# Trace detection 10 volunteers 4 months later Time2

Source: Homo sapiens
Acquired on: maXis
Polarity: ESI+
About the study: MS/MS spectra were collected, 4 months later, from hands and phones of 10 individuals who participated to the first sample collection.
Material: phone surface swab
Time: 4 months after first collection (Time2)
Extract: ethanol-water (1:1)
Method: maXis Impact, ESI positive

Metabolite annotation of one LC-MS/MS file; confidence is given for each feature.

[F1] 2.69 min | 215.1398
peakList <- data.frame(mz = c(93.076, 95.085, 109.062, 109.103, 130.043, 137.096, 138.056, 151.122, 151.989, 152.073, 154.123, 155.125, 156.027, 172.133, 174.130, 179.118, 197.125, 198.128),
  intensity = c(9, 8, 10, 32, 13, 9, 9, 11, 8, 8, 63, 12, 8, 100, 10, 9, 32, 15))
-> Likely formula C10H18N2O3 ([M+H]+, ion C10H19N2O3+). Estimated probability 0.93.
Candidates for C10H18N2O3 [M+H]+, with the chance of each: Dethiobiotin, CC1NC(=O)NC1CCCCCC(=O)O (37%) | 2-[1-[(carbamoylamino)methyl]cyclohexyl]acetic acid, NC(=O)NCC1(CC(=O)O)CCCCC1 (16%) | something else (47%)
Annotated peaks: m/z 179.118 C10H15N2O+ (2 H2O lost) | m/z 172.133 C9H18NO2+ (HNCO lost) | m/z 154.123 C9H16NO+ (CH3NO2 lost) | m/z 151.122 C9H15N2+ (CH2O2 + H2O lost) | m/z 138.056 C7H8NO2+ (C3H11NO lost) | m/z 137.096 C9H13O+ (CH6N2O2 lost) | m/z 109.062 C2H9N2O3+ | m/z 95.085 C7H11+

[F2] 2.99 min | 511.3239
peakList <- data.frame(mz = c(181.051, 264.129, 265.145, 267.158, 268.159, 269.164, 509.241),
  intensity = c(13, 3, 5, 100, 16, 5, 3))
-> The ion is C26H48NaO8+. Estimated probability 0.98.
Annotated peaks: m/z 265.145 C15H21O4+ | m/z 181.051 C9H9O4+

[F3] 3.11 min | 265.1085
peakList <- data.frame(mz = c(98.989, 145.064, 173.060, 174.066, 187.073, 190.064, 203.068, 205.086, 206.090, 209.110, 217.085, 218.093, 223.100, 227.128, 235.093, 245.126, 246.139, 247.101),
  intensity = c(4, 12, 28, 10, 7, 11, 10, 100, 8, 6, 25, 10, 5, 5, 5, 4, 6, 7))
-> The ion is C14H17O5+. Estimated probability 1.00.
Candidates for C14H16O5 [M+H]+, with the chance of each: COC(=O)C=CC=Cc1cc(OC)c(O)c(OC)c1 (13%) | something else (87%)
Annotated peaks: m/z 217.085 C13H13O3+ (CH4O2 lost) | m/z 205.086 C12H13O3+ (C2H4O2 lost) | m/z 203.068 C12H11O3+ (C2H6O2 lost) | m/z 187.073 C12H11O2+ (C2H6O3 lost) | m/z 173.060 C11H9O2+ (C3H8O3 lost) | m/z 145.064 C10H9O+

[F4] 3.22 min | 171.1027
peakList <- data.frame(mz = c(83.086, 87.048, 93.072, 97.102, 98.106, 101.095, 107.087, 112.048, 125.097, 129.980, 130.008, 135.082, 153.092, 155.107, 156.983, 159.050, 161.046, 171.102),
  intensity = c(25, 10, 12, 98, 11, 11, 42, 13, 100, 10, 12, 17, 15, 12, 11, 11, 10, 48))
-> The ion is C9H15O3+. Estimated probability 0.98.
Candidates for C9H14O3 [M+H]+, with the chance of each: 3-butyl-3-methyloxolane-2,5-dione, CCCCC1(C)CC(=O)OC1=O (5%) | 3,3,4,4-tetramethyloxane-2,6-dione, CC1(C)CC(=O)OC(=O)C1(C)C (5%) | 3-methyl-3-propyloxane-2,6-dione, CCCC1(C)CCC(=O)OC1=O (3%) | something else (87%)
Annotated peaks: m/z 171.102 C9H15O3+ precursor | m/z 153.092 C9H13O2+ (H2O lost) | m/z 135.082 C9H11O+ (2 H2O lost) | m/z 125.097 C8H13O+ (CH2O2 lost) | m/z 107.087 C8H11+ (CH2O2 + H2O lost) | m/z 101.095 C6H13O+ (C3H2O2 lost) | m/z 97.102 C7H13+ (C2H2O3 lost) | m/z 83.086 C6H11+ (C3H4O3 lost)

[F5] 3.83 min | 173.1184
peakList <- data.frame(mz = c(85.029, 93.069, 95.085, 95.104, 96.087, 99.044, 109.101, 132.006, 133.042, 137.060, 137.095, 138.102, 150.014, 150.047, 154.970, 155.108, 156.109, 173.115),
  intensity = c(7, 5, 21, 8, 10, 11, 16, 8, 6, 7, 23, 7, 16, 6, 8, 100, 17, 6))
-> Likely formula C9H16O3 ([M+H]+, ion C9H17O3+). Estimated probability 0.93.
Candidates for C9H16O3 [M+H]+, with the chance of each: 4-oxononanoic acid, CCCCCC(=O)CCC(=O)O (19%) | 6-(2-hydroxybutyl)oxan-2-one, CCC(O)CC1CCCC(=O)O1 (6%) | something else (75%)
Annotated peaks: m/z 173.115 C9H17O3+ precursor | m/z 155.108 C9H15O2+ (H2O lost) | m/z 137.095 C9H13O+ (2 H2O lost) | m/z 109.101 C8H13+ (CH2O2 + H2O lost) | m/z 99.044 C5H7O2+ (C4H10O lost) | m/z 95.085 C7H11+ (C2H6O3 lost) | m/z 93.069 C7H9+ (C2H8O3 lost) | m/z 85.029 C4H5O2+ (C5H12O lost)

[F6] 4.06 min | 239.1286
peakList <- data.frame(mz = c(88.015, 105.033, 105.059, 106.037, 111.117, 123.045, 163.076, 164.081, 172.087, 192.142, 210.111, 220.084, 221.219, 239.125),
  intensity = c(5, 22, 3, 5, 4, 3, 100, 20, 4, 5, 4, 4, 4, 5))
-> Likely formula C13H18O4 ([M+H]+, ion C13H19O4+). Likely class: Benzene and substituted derivatives. Estimated probability 0.95.
Candidates for C13H18O4 [M+H]+, with the chance of each: 1-(2-hydroxypropoxy)propan-2-yl benzoate, CC(O)COCC(C)OC(=O)c1ccccc1 (30%) | 3-(3-hydroxypropoxy)propyl benzoate, O=C(OCCCOCCCO)c1ccccc1 (12%) | 2-(2-hydroxypropoxy)propyl benzoate, CC(O)COC(C)COC(=O)c1ccccc1 (6%) | 1-(1-hydroxypropan-2-yloxy)propan-2-yl benzoate, CC(CO)OCC(C)OC(=O)c1ccccc1 (6%) | 2-(1-hydroxypropan-2-yloxy)propyl benzoate, CC(CO)OC(C)COC(=O)c1ccccc1 (3%) | something else (43%)
Annotated peaks: m/z 239.125 C13H19O4+ precursor | m/z 163.076 C10H11O2+ (C3H8O2 lost) | m/z 105.033 C7H5O+

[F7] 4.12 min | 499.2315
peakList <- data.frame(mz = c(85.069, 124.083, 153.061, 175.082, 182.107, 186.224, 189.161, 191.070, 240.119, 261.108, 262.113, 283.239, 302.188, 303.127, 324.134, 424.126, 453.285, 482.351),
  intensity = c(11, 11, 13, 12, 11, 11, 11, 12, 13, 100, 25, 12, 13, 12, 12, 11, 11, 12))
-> Likely formula C13H18O4 ([2M+Na]+, ion C26H36NaO8+). Another ion of the same compound would help confirm this. Estimated probability 0.90.
Annotated peaks: m/z 261.108 C13H18NaO4+ | m/z 191.070 C11H11O3+

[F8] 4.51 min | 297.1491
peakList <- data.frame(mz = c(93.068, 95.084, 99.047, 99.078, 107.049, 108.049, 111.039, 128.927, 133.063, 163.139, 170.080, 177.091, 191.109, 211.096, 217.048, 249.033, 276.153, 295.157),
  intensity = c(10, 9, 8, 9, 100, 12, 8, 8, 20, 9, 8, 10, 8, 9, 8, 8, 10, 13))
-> The ion is C19H21O3+. Estimated probability 0.94.
Candidates for C19H20O3 [M+H]+, with the chance of each: Platyphyllenone, O=C(C=CCCc1ccc(O)cc1)CCc1ccc(O)cc1 (18%) | something else (82%)
Annotated peaks: m/z 177.091 C11H13O2+ | m/z 133.063 C9H9O+ | m/z 107.049 C7H7O+ | m/z 95.084 C7H11+ | m/z 93.068 C7H9+

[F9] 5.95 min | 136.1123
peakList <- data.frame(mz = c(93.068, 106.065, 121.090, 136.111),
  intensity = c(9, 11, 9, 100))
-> The ion is C9H14N+. Estimated probability 0.98.
Annotated peaks: m/z 136.111 C9H14N+ precursor | m/z 106.065 C7H8N+ (C2H6 lost) | m/z 93.068 C7H9+ (C2H5N lost)

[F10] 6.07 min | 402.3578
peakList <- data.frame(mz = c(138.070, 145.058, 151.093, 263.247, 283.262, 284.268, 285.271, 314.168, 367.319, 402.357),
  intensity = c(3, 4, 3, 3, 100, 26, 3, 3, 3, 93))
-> The ion is C23H48NO4+. Estimated probability 0.99.
Candidates, with the chance of each: 2-hexadecanoyloxyethyl-bis(2-hydroxyethyl)-methylazanium, CCCCCCCCCCCCCCCC(=O)OCC[N+](C)(CCO)CCO as [M]+ (49%) | 2-[2-[2-(methylamino)ethoxy]ethoxy]ethyl hexadecanoate, CCCCCCCCCCCCCCCC(=O)OCCOCCOCCNC as [M+H]+ (5%) | something else (46%)
Annotated peaks: m/z 402.357 C23H48NO4+ precursor | m/z 283.262 C18H35O2+
